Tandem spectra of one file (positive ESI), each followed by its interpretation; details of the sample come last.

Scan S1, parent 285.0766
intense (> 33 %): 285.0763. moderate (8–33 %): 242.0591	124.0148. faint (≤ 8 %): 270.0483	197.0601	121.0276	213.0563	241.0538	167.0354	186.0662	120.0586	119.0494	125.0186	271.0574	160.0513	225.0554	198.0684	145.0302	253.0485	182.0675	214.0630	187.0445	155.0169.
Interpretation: Genkwanin, COc1cc(O)c2c(=O)cc(-c3ccc(O)cc3)oc2c1 or a close isomer (C16H12O5, [M+H]+). Class: Flavonoids. It comes off at 3.3 min.
Ranked candidates for C16H12O5 [M+H]+: Genkwanin, COc1cc(O)c2c(=O)cc(-c3ccc(O)cc3)oc2c1 (0.41) | 5-hydroxy-2-(3-hydroxyphenyl)-7-methoxychromen-4-one, COc1cc(O)c2c(=O)cc(-c3cccc(O)c3)oc2c1 (0.11) | other (0.48)

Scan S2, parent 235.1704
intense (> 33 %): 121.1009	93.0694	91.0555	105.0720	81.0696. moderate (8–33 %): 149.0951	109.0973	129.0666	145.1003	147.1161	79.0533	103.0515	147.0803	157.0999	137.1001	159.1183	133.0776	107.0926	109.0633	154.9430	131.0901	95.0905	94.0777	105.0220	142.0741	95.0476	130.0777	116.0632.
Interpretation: Ion formula C15H23O2+; adduct and structure open. It comes off at 3.5 min.

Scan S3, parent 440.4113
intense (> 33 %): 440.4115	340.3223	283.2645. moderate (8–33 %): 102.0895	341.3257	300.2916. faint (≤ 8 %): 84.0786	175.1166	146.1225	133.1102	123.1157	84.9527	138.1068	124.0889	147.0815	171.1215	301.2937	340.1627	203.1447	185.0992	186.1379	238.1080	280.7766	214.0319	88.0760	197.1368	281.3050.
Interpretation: C27H54NO3+; most likely C27H53NO3 as [M+H]+. No structure assigned. Class: Fatty Acyls. It comes off at 4.1 min.
Ranked candidates for C27H53NO3 [M+H]+: CCCCCCCCCCCCCCCC(=O)OCCN1C(C)(C)CC(O)CC1(C)C (in silico) (0.21) | other (0.79)

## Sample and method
Instrument: Maxis II HD Bruker q-TOF
Run type: standard
Title: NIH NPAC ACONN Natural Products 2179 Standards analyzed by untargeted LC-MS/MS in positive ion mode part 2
